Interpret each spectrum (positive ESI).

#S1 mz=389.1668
(97.029 : 3); (108.045 : 12) C6H6NO+; (110.072 : 84) C5H8N3+; (126.056 : 9) C6H8NO2+; (134.062 : 3); (138.055 : 32) C7H8NO2+; (139.056 : 3); (150.056 : 40) C8H8NO2+; (151.059 : 3); (152.083 : 16) C7H10N3O+; (156.077 : 100) C6H10N3O2+; (157.080 : 5); (162.055 : 9) C9H8NO2+; (164.082 : 18) C8H10N3O+; (168.067 : 15) C8H10NO3+; (174.076 : 16) C7H12NO4+; (180.067 : 41) C9H10NO3+; (181.071 : 3); (190.097 : 3); (192.077 : 5) C9H10N3O2+; (198.079 : 25) C12H10N2O+•; (210.088 : 36) C9H12N3O3+; (211.088 : 3); (216.088 : 11) C9H14NO5+; (227.114 : 8); (234.097 : 7); (259.119 : 7) C12H19O6+; (271.118 : 7); (289.131 : 4); (305.125 : 33); (306.126 : 5); (317.125 : 6); (335.135 : 25) C12H21N3O8+•; (336.139 : 4); (353.146 : 11) C15H21N4O6+ (loss of 2 H2O); (389.167 : 3) C15H25N4O8+ precursor
Call: Likely formula C15H24N4O8 ([M+H]+, ion C15H25N4O8+). Class: Peptidomimetics. RT = 0.2 min.
Chance of each structure for C15H24N4O8 [M+H]+: O=C(CCNCC(=O)C(O)C(O)C(O)CO)NC(Cc1cnc[nH]1)C(=O)O (in silico): 0.17; O=C(CCNCC1(O)OC(CO)C(O)C1O)NC(Cc1cnc[nH]1)C(=O)O (in silico): 0.03; none of these: 0.80

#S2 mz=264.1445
(84.046 : 2); (85.030 : 46); (86.097 : 7) C5H12N+; (87.034 : 12); (96.045 : 3); (97.030 : 2); (99.046 : 5); (114.055 : 4); (126.054 : 5); (128.107 : 13) C7H14NO+; (131.058 : 34); (135.087 : 3); (140.110 : 3); (144.068 : 8); (144.103 : 14) C7H14NO2+; (145.051 : 9) C6H9O4+; (146.052 : 2); (158.078 : 3); (164.108 : 4) C10H14NO+; (182.118 : 30) C10H16NO2+ (loss of CH6O4); (183.121 : 4); (190.072 : 5) C7H12NO5+ (loss of C4H10O); (200.128 : 100); (201.132 : 6); (202.133 : 3); (204.123 : 3); (210.111 : 2); (218.140 : 2); (228.123 : 21); (229.129 : 4); (246.135 : 12) C11H20NO5+ (loss of H2O); (262.167 : 17)
Call: Level 3: CAR 4:0;O2 | C11H21NO6 | [M+H]+. RT = 0.4 min

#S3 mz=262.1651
(85.029 : 100) C4H5O2+; (86.031 : 6); (87.032 : 13); (99.045 : 5) C5H7O2+; (110.076 : 5); (126.055 : 8) C6H8NO2+; (128.106 : 11); (131.059 : 22); (144.066 : 9) C6H10NO3+; (144.103 : 26) C7H14NO2+; (145.047 : 6); (164.107 : 6) C10H14NO+ (loss of C2H10O4); (182.118 : 29) C10H16NO2+ (loss of C2H8O3); (183.021 : 5); (183.123 : 5); (200.128 : 83) C10H18NO3+ (loss of C2H6O2); (218.136 : 6); (228.120 : 20); (262.165 : 30) C12H24NO5+ precursor
Call: CAR 5:0;O, C12H23NO5, [M+H]+; acylcarnitine by its class-specific fragments. Only the carbons, unsaturation and extra oxygens of the chain are known. RT = 0.4 min

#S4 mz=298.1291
(85.031 : 5); (87.031 : 9); (91.056 : 14) C7H7+; (103.055 : 15) C8H7+; (105.071 : 15) C8H9+; (117.060 : 5); (120.081 : 44) C8H10N+; (121.084 : 6); (129.071 : 5) C10H9+; (130.065 : 22) C9H8N+; (131.057 : 21); (132.081 : 42) C9H10N+; (133.085 : 5); (134.096 : 9); (143.082 : 4); (144.083 : 26); (156.080 : 30); (162.092 : 14) C10H12NO+; (166.088 : 4) C9H12NO2+; (168.078 : 5); (174.090 : 8); (176.073 : 4); (186.096 : 4); (198.092 : 13) C13H12NO+; (216.103 : 26) C13H14NO2+ (loss of CH6O4); (217.105 : 4); (234.113 : 100) C13H16NO3+ (loss of CH2O2 + H2O); (235.116 : 12); (244.098 : 5) C14H14NO3+ (loss of 3 H2O); (252.121 : 6); (262.109 : 44) C14H16NO4+ (loss of 2 H2O); (263.108 : 3); (280.121 : 15)
Call: Likely formula C14H19NO6 ([M+H]+, ion C14H20NO6+). Class: Carboxylic acids and derivatives. RT = 0.5 min.
Chance of each structure for C14H19NO6 [M+H]+: O=C(O)C(Cc1ccccc1)NCC1(O)OCC(O)C1O: 0.28; O=CC(NC(Cc1ccccc1)C(=O)O)C(O)C(O)CO (in silico): 0.05; O=C(O)C(Cc1ccccc1)N=CC(O)C(O)C(O)CO (in silico): 0.03; none of these: 0.64

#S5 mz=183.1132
(80.051 : 10); (109.076 : 4) C6H9N2+ (loss of C3H6O2); (110.084 : 8); (121.077 : 21) C7H9N2+ (loss of C2H6O2); (122.084 : 40) C7H10N2+•; (123.093 : 100) C7H11N2+ (loss of C2H4O2); (124.097 : 8); (135.092 : 34) C8H11N2+ (loss of CH4O2); (136.099 : 19) C8H12N2+•; (137.109 : 8) C8H13N2+ (loss of CH2O2); (139.086 : 4); (147.093 : 10) C9H11N2+ (loss of 2 H2O); (165.103 : 25) C9H13N2O+ (loss of H2O); (183.114 : 12) C9H15N2O2+ precursor
Call: Likely formula C9H14N2O2 ([M+H]+, ion C9H15N2O2+). Class: Diazines. RT = 0.9 min.
Chance of each structure for C9H14N2O2 [M+H]+: Cc1cnc(C)c(CC(O)CO)n1 (in silico): 0.06; Cc1cnc(CC(O)CO)c(C)n1 (in silico): 0.04; 3-(5,6-dimethylpyrazin-2-yl)propane-1,2-diol, Cc1ncc(CC(O)CO)nc1C (in silico): 0.04; none of these: 0.86

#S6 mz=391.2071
(116.069 : 7); (150.092 : 10) C9H12NO+; (164.107 : 9) C10H14NO+; (194.119 : 5) C11H16NO2+; (198.117 : 6); (212.128 : 21) C11H18NO3+; (216.122 : 17); (230.139 : 100) C11H20NO4+; (242.100 : 5); (248.148 : 5); (307.165 : 21); (309.178 : 9); (339.188 : 5); (355.186 : 18); (356.189 : 9); (373.203 : 7)
Call: Likely formula C17H30N2O8 ([M+H]+, ion C17H31N2O8+). Class: Carboxylic acids and derivatives. RT = 1.3 min.
Chance of each structure for C17H30N2O8 [M+H]+: CC(C)CC(NCC(=O)C(O)C(O)C(O)CO)C(=O)N1CCCC1C(=O)O (in silico): 0.12; CCC(C)C(NCC(=O)C(O)C(O)C(O)CO)C(=O)N1CCCC1C(=O)O (in silico): 0.04; none of these: 0.84

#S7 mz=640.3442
(95.086 : 7) C7H11+; (188.092 : 9) C8H14NO4+; (220.039 : 15); (286.992 : 5); (304.085 : 5); (337.274 : 100) C21H37O3+; (338.279 : 33)
Call: Ion formula C29H55NO12P+; adduct and structure open. Class: Glycerophospholipids. RT = 6.5 min

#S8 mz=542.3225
(86.098 : 5); (95.087 : 1); (104.107 : 36) C5H14NO+; (105.111 : 3); (125.000 : 8); (133.102 : 1); (146.982 : 15) C2H5NaO4P+; (164.990 : 1); (184.074 : 100); (185.076 : 5); (258.110 : 3); (337.202 : 1); (337.275 : 8) C21H37O3+; (338.276 : 2); (361.273 : 1); (439.223 : 2); (483.248 : 74); (484.252 : 24); (485.254 : 3); (502.325 : 1); (526.330 : 4); (542.323 : 11) C26H50NNaO7P+ precursor
Call: Ion formula C26H50NNaO7P+; adduct and structure open. Class: Glycerophospholipids. RT = 6.8 min

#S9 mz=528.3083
(91.055 : 5) C7H7+; (93.072 : 8); (95.087 : 8) C7H11+; (105.069 : 6) C8H9+; (107.086 : 8) C8H11+; (109.102 : 4) C8H13+; (119.085 : 13) C9H11+; (121.102 : 9) C9H13+; (131.088 : 7); (133.099 : 8); (145.102 : 8) C11H13+; (147.119 : 7); (159.115 : 4); (356.297 : 4); (387.289 : 100) C25H39O3+; (388.293 : 34); (389.298 : 5)
Call: Lipid: LPE 22:5 (C27H46NO7P, [M+H]+). Double-bond position and branching are not determined. RT = 6.8 min

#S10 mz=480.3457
(86.096 : 17) C5H12N+; (104.108 : 52) C5H14NO+; (125.001 : 42) C2H6O4P+; (166.062 : 4); (181.027 : 26) C5H10O5P+; (184.074 : 100); (240.097 : 13); (241.100 : 7); (339.300 : 8); (340.293 : 7); (480.344 : 60) C24H51NO6P+ precursor
Call: C24H50NO6P, seen as [M+H]+: LPC O-16:1. Belongs to ether lysophosphatidylcholine. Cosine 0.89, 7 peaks. RT = 7.2 min

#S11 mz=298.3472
(156.174 : 1); (158.191 : 16) C10H24N+; (159.195 : 2); (184.205 : 2); (186.223 : 13) C12H28N+; (187.224 : 1); (298.348 : 100) C20H44N+ precursor
Call: Ion formula C20H44N+; adduct and structure open. Class: Organonitrogen compounds. RT = 7.3 min

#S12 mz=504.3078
(120.966 : 6); (176.992 : 4); (195.002 : 10); (341.307 : 39) C21H41O3+; (342.305 : 9); (381.305 : 4); (443.254 : 11) C21H41NaO6P+ (loss of C2H7NO); (461.264 : 100) C21H43NaO7P+ (loss of C2H5N); (462.268 : 17); (463.265 : 3); (504.305 : 14) C23H48NNaO7P+ precursor
Call: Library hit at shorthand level: LPE 18:0 | C23H48NO7P | [M+Na]+. Branching and the place of the chain on the backbone are not determined. (lysophosphatidylethanolamine). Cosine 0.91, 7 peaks. RT = 7.6 min

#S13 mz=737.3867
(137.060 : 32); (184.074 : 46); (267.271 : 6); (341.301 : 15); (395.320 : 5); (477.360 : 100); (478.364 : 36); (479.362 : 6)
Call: No confident match or formula. RT = 7.6 min

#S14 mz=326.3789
(184.205 : 4); (186.222 : 21) C12H28N+; (187.224 : 2); (326.379 : 100) C22H48N+ precursor
Call: Didecyl-dimethylammonium, CCCCCCCCCC[N+](C)(C)CCCCCCCCCC or a close isomer (C22H48N, [M]+). Class: Organonitrogen compounds. RT = 8.0 min.
Chance of each structure for C22H48N [M]+: Didecyl-dimethylammonium, CCCCCCCCCC[N+](C)(C)CCCCCCCCCC: 0.96; none of these: 0.04

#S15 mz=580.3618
(95.086 : 6) C7H11+; (99.046 : 9); (173.080 : 8); (267.266 : 6); (310.311 : 5) C20H40NO+; (341.306 : 5) C21H41O3+; (395.318 : 11) C24H43O4+; (396.323 : 4); (439.343 : 100) C26H47O5+; (440.347 : 32); (441.345 : 6)
Call: Ion formula C28H55NO9P+; adduct and structure open. Class: Glycerophospholipids. RT = 8.0 min

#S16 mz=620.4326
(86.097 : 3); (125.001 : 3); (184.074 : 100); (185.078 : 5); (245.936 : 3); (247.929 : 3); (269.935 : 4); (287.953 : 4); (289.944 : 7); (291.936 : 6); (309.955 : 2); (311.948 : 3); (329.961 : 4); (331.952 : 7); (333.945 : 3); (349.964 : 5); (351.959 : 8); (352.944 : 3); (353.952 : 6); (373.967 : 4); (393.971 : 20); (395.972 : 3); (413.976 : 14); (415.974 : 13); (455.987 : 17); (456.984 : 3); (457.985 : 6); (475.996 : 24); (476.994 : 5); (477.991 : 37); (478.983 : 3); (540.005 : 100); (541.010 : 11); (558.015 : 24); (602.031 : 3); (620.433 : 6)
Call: Lipid: PC 24:1 (C32H62NO8P, [M+H]+). RT = 8.0 min

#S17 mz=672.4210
(146.982 : 29) C2H5NaO4P+; (155.107 : 4) C9H15O2+; (184.074 : 22); (239.238 : 5) C16H31O+; (467.382 : 6); (468.384 : 5); (489.354 : 100) C30H50O3P+; (490.362 : 40); (491.371 : 5) C28H52NaO5+; (613.349 : 72) C30H55NaO9P+ (loss of C3H9N); (614.357 : 24); (615.362 : 7); (672.419 : 37) C33H64NNaO9P+ precursor
Call: Lipid PC 25:1;O (C33H64NO9P, [M+Na]+); chains and positions are not fixed. RT = 8.0 min

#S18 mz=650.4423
(86.100 : 3); (99.083 : 4); (123.118 : 3); (124.999 : 4); (127.076 : 3); (184.074 : 100); (185.078 : 7); (267.272 : 3); (341.305 : 6) C21H41O3+; (467.374 : 39) C28H51O5+; (468.376 : 13); (469.378 : 3); (650.442 : 10) C33H65NO9P+ precursor
Call: Likely formula C33H64NO9P ([M+H]+, ion C33H65NO9P+). Class: Glycerophospholipids. RT = 8.1 min

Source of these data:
Source given for the study: food metagenome
MS platform: maXis
Preparation in this study: Ethanol-water (19:1) extraction using FoodOmics protocol; sulfadimethoxine internal standard; C18 reverse-phase UHPLC; Bruker maXis Impact HD, ESI positive, MS and MS/MS.
Extract: ethanol-water (19:1)
Material: ground meat
Method: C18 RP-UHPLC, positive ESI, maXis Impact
Strain: conventional ground beef
Study: Sytem wide MS class 2018 Food group 1 meat
Keywords: meat, food, GFOP
